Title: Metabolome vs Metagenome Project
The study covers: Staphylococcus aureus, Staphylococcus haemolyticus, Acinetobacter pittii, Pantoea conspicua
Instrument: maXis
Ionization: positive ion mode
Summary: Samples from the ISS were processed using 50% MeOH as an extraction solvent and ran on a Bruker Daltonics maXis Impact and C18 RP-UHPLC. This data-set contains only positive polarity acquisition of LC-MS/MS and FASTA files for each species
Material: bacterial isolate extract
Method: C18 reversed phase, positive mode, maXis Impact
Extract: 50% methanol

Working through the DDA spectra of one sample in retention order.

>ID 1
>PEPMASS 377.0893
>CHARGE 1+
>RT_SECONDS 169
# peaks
<116.0533, 3>
<120.0628, 8>
<172.0622, 21>
<173.0643, 2>
<198.0362, 8>
<200.0519, 8>
<216.0448, 13>
<217.0496, 2>
<235.0727, 3>
<243.0518, 100> "C11H7N4O3+ (C3H4F2N4 lost)"
<244.0538, 11>
<359.0808, 4>
<377.0894, 25> "C14H11F2N8O3+ (precursor)"
Annotation: Level 4: C14H11F2N8O3+.

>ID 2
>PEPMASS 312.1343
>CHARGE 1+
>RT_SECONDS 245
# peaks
<108.0447, 16> "C6H6NO+"
<118.0647, 10> "C8H8N+ (C9H10N2O3 lost)"
<129.0694, 12> "C10H9+ (C7H9N3O3 lost)"
<144.0819, 17>
<146.0602, 19> "C9H8NO+ (C8H10N2O2 lost)"
<156.0111, 12>
<156.0802, 100> "C11H10N+ (C6H8N2O3 lost)"
<168.0797, 13> "C12H10N+ (C5H8N2O3 lost)"
<169.0807, 14>
<180.0810, 13> "C13H10N+ (C4H8N2O3 lost)"
<182.0958, 10> "C13H12N+ (C4H6N2O3 lost)"
<188.0722, 14>
<194.0967, 21> "C14H12N+ (C3H6N2O3 lost)"
<195.0941, 13>
<208.0987, 15> "C14H12N2+•"
<223.0906, 13>
<223.1188, 15>
<249.0977, 11>
<264.0822, 19>
<295.1074, 98> "C17H15N2O3+ (NH3 lost)"
<296.1119, 22>
<312.1328, 17> "C17H18N3O3+ (precursor)"
Annotation: The ion is C17H18N3O3+.

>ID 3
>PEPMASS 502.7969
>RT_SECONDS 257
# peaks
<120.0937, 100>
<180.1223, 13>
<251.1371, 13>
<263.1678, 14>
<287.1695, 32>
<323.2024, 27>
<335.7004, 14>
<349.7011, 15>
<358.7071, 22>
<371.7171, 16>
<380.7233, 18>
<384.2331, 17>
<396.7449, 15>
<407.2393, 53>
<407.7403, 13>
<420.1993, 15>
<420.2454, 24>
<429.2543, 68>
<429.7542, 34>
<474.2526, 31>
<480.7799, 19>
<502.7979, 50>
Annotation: Unassigned.

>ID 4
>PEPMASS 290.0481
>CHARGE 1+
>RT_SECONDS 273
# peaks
<105.0342, 4> "C7H5O+ (C7H7NO3S lost)"
<132.0462, 6>
<159.0443, 4>
<160.0408, 16>
<171.0277, 4>
<182.0614, 3>
<198.0522, 3>
<199.0217, 11> "C12H7OS+ (C2H5NO3 lost)"
<210.0550, 16> "C13H8NO2+ (CH4O2S lost)"
<211.0629, 8>
<212.0686, 6>
<216.0117, 64> "C11H6NO2S+ (C3H6O2 lost)"
<217.0168, 11>
<218.0132, 4>
<226.0345, 3>
<227.0163, 17> "C13H7O2S+ (CH5NO2 lost)"
<228.0181, 5>
<229.0214, 3>
<244.0428, 100> "C13H10NO2S+ (CH2O2 lost)"
<245.0446, 22>
<246.0395, 6>
<290.0477, 10> "C14H12NO4S+ (precursor)"
Annotation: The ion is C14H12NO4S+. Likely class: Naphthalenes.

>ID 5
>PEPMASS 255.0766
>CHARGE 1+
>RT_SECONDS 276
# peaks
<128.0485, 2>
<146.0659, 3>
<154.0654, 24> "C11H8N+ (C3H3NO3 lost)"
<167.0630, 2>
<181.0765, 100> "C12H9N2+ (C2H2O3 lost)"
<182.0791, 14>
<183.0666, 2>
<187.0590, 3>
<191.0572, 2>
<205.0780, 2>
<209.0708, 54> "C13H9N2O+ (CH2O2 lost)"
<209.1039, 3>
<210.0730, 6>
<216.9281, 3>
<223.0843, 2>
<227.0814, 69> "C13H11N2O2+ (CO lost)"
<228.0843, 12>
<234.9383, 3>
<237.0621, 4>
<255.0777, 8> "C14H11N2O3+ (precursor)"
Annotation: C14H11N2O3+; most likely C14H10N2O3 as [M+H]+. No structure assigned.
Structure candidates for C14H10N2O3 [M+H]+, most likely first: 15% 9H-Pyrido(3,4-b)indole-3-carboxylic acid, 1-acetyl-, CC(=O)c1nc(C(=O)O)cc2c1[nH]c1ccccc12; 10% O=C(O)c1cc2c([nH]c3ccccc32)c(C=CO)n1 (in silico); 75% something else

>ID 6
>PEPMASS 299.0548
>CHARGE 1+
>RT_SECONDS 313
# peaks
<119.0485, 8> "C8H7O+ (C8H4O5 lost)"
<123.0099, 8>
<145.0301, 18>
<151.0031, 9>
<181.0140, 58> "C8H5O5+ (C8H6O lost)"
<182.0178, 6>
<185.0594, 6> "C12H9O2+ (C4H2O4 lost)"
<195.0454, 6>
<213.0549, 7> "C13H9O3+ (C3H2O3 lost)"
<223.0398, 7>
<225.0551, 9> "C14H9O3+ (C2H2O3 lost)"
<241.0497, 11> "C14H9O4+ (C2H2O2 lost)"
<243.0646, 11> "C14H11O4+ (C2O2 lost)"
<251.0242, 6>
<269.0450, 11> "C15H9O5+ (CH2O lost)"
<271.0598, 21> "C15H11O5+ (CO lost)"
<281.0430, 11> "C16H9O5+ (H2O lost)"
<282.0524, 34> "C16H10O5+•"
<283.0560, 7>
<284.0559, 6>
<297.0752, 7>
<299.0550, 100> "C16H11O6+ (precursor)"
Annotation: C16H11O6+; most likely C16H10O6 as [M+H]+. No structure assigned.
Structure candidates for C16H10O6 [M+H]+, most likely first: 36% Irisone B, O=c1c(-c2ccccc2O)coc2cc3c(c(O)c12)OCO3; 64% something else

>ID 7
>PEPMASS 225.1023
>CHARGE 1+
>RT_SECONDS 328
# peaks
<103.0215, 6>
<111.8700, 5>
<115.0543, 16> "C9H7+ (C5H6N2O lost)"
<115.0739, 6>
<116.0594, 5>
<118.9987, 4>
<121.0393, 5> "C6H5N2O+ (C8H8 lost)"
<141.0549, 7>
<167.0654, 6>
<169.0754, 61> "C11H9N2+ (C3H4O lost)"
<170.0780, 6>
<180.0797, 5> "C13H10N+ (CH3NO lost)"
<182.0851, 12>
<185.0705, 7> "C11H9N2O+ (C3H4 lost)"
<187.0917, 5>
<191.7730, 4>
<205.0775, 21>
<206.0840, 100> "C14H10N2+•"
<207.0907, 57> "C14H11N2+ (H2O lost)"
<208.0958, 11>
<220.0601, 4>
<225.1031, 42> "C14H13N2O+ (precursor)"
Annotation: The ion is C14H13N2O+.

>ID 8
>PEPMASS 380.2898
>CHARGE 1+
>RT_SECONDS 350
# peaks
<83.0618, 3>
<93.0437, 9> "C5H5N2+"
<95.0591, 6>
<98.9743, 9>
<106.0703, 3>
<110.0707, 100> "C5H8N3+"
<111.0756, 11>
<145.1016, 3>
<156.0771, 77> "C6H10N3O2+"
<157.0806, 6>
<158.9928, 3>
<159.1141, 4>
<173.1278, 3>
<181.0875, 3>
<190.9870, 3>
<196.1102, 4>
<234.1461, 3>
<268.1101, 3>
<313.2011, 3>
<334.2828, 9> "C20H36N3O+ (CH2O2 lost)"
<354.2038, 4>
<380.2884, 15> "C21H38N3O3+ (precursor)"
Annotation: C21H38N3O3+; most likely C21H37N3O3 as [M+H]+. No structure assigned. Likely class: Carboxylic acids and derivatives.
Structure candidates for C21H37N3O3 [M+H]+, most likely first: 9% 3-(1H-imidazol-5-yl)-2-(pentadecanoylamino)propanoic acid, CCCCCCCCCCCCCCC(=O)NC(Cc1cnc[nH]1)C(=O)O (in silico); 5% His-C15:0, CCCCCCCCCCCCCCC(=O)NC(Cc1ncc[nH]1)C(=O)O; 86% something else

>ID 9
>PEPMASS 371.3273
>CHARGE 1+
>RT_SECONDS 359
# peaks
<84.0801, 71> "C5H10N+"
<95.0840, 10>
<101.1056, 6>
<107.0534, 8>
<109.1003, 17> "C8H13+"
<112.0784, 10>
<129.1021, 16> "C6H13N2O+"
<130.0857, 100> "C6H12NO2+"
<131.0901, 21>
<147.1140, 26>
<269.8644, 8>
<295.2063, 7>
<308.2919, 20>
<308.9952, 12>
<309.2967, 9>
<309.8799, 7>
<328.0307, 7>
<331.0837, 7>
<353.3591, 7>
<369.2604, 7>
<369.2920, 9>
<371.3218, 27>
Annotation: The ion is C21H43N2O3+.

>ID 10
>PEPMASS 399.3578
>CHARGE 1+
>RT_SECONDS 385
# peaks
<84.0804, 64> "C5H10N+"
<95.0863, 15> "C7H11+"
<109.0979, 11>
<121.1028, 11>
<129.1015, 54> "C6H13N2O+"
<130.0865, 100> "C6H12NO2+"
<131.0852, 19> "C10H11+"
<137.1321, 11> "C10H17+"
<147.1133, 59> "C6H15N2O2+"
<239.0800, 10>
<245.2211, 14> "C13H29N2O2+ (C10H18O lost)"
<285.2404, 10> "C17H33O3+ (C6H14N2 lost)"
<296.2953, 24> "C19H38NO+ (C4H9NO2 lost)"
<297.3000, 11>
<336.3228, 11>
<357.1493, 10>
<358.1545, 11>
<379.3127, 28>
<380.3070, 11>
<381.3434, 10>
<397.2010, 16>
<399.3570, 56> "C23H47N2O3+ (precursor)"
Annotation: The ion is C23H47N2O3+. Likely class: Carboxylic acids and derivatives.

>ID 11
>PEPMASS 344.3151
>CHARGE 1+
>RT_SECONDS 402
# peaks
<81.0718, 9>
<88.0768, 33>
<90.9745, 8>
<95.0873, 9>
<106.0847, 36>
<119.0789, 7>
<123.0179, 8>
<123.1370, 9>
<139.1168, 8>
<175.1057, 8>
<192.9641, 7>
<195.0592, 8>
<204.0914, 8>
<208.0809, 7>
<242.9872, 8>
<244.9371, 10>
<248.9670, 7>
<271.1656, 10>
<283.2617, 100> "C18H35O2+ (C2H7NO lost)"
<284.2642, 26>
<311.1513, 8>
<344.3107, 10>
Annotation: The ion is C20H42NO3+. Likely class: Fatty Acyls.

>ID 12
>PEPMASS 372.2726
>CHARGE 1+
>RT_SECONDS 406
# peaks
<84.0459, 25>
<85.0484, 7>
<93.0703, 6> "C7H9+"
<95.0839, 15>
<102.0539, 45> "C4H8NO2+"
<115.0853, 11>
<119.0333, 6> "C4H7O4+"
<123.1171, 15> "C9H15+"
<124.0896, 7>
<125.0369, 6>
<130.0500, 100> "C5H8NO3+"
<131.0524, 9>
<135.1269, 6>
<148.0610, 55> "C5H10NO4+"
<149.0582, 7>
<149.0720, 12>
<223.1881, 6>
<246.9925, 6>
<279.0423, 6>
<297.9894, 8>
<329.8872, 6>
<361.8810, 8>
Annotation: The ion is C20H38NO5+. Likely class: Carboxylic acids and derivatives.

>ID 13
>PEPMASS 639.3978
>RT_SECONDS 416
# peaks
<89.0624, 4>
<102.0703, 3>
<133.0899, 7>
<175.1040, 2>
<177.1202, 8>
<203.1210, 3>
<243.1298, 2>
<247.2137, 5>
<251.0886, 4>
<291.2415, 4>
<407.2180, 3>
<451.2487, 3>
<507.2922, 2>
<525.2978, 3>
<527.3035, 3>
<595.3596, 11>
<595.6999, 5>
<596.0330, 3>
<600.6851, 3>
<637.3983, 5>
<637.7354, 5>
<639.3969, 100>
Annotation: Unknown.

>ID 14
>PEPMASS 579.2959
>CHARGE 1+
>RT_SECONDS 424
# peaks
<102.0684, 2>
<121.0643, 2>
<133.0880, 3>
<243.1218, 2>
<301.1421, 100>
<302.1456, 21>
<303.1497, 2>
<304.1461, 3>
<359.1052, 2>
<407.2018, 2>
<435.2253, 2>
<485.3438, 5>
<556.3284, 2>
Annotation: The ion is C32H44NaO8+.

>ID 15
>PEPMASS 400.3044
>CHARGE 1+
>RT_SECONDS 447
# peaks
<81.0701, 14> "C6H9+"
<84.0447, 16> "C4H6NO+"
<87.0437, 11> "C4H7O2+"
<93.0685, 13>
<95.0855, 12> "C7H11+"
<97.1022, 12>
<99.1245, 12>
<102.0550, 53> "C4H8NO2+"
<110.0733, 13>
<122.9761, 11>
<123.1192, 12>
<126.9606, 11>
<130.0502, 100> "C5H8NO3+"
<131.0520, 15>
<148.0596, 55> "C5H10NO4+"
<149.0627, 13>
<149.0808, 16> "C6H13O4+"
<190.1222, 11> "C12H16NO+"
<296.2984, 32>
<343.2185, 27>
<357.2411, 14>
<383.2790, 11> "C22H39O5+ (NH3 lost)"
Annotation: The ion is C22H42NO5+. Likely class: Carboxylic acids and derivatives.

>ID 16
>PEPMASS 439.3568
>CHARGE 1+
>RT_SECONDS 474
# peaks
<107.0853, 21> "C8H11+"
<109.1020, 26> "C8H13+"
<121.1017, 64> "C9H13+"
<133.1016, 19> "C10H13+"
<135.1174, 29> "C10H15+"
<147.1166, 27> "C11H15+"
<149.1333, 26>
<153.0898, 21> "C9H13O2+"
<159.1198, 20>
<161.1343, 25>
<163.1468, 28>
<164.1502, 21>
<189.1647, 55> "C14H21+"
<190.1671, 16>
<191.1812, 60>
<192.1828, 17>
<201.1622, 34>
<203.1790, 100> "C15H23+"
<204.1826, 20>
<205.1954, 34> "C15H25+"
<215.1807, 37>
<247.1672, 17>
Annotation: The ion is C30H47O2+. Likely class: Prenol lipids.

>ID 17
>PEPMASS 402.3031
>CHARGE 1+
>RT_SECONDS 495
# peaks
<81.0701, 10> "C6H9+"
<95.0848, 17> "C7H11+"
<102.0550, 10> "C4H8NO2+"
<104.0528, 98> "C4H10NS+"
<105.0595, 10>
<106.0490, 7> "C3H8NO3+"
<109.0996, 9>
<133.0320, 76> "C5H9O2S+"
<134.0386, 10>
<144.0582, 7>
<150.0589, 100> "C5H12NO2S+"
<171.1371, 11> "C10H19O2+"
<190.9593, 9>
<200.2082, 8>
<235.1468, 8>
<253.1060, 9>
<308.2918, 29>
<337.2143, 8>
<354.3012, 72> "C21H40NO3+ (CH4S lost)"
<355.2678, 8> "C21H39O2S+ (CH5NO lost)"
<355.3054, 8>
<384.3502, 8>
Annotation: C22H44NO3S+; most likely C22H43NO3S as [M+H]+. No structure assigned. Likely class: Carboxylic acids and derivatives.
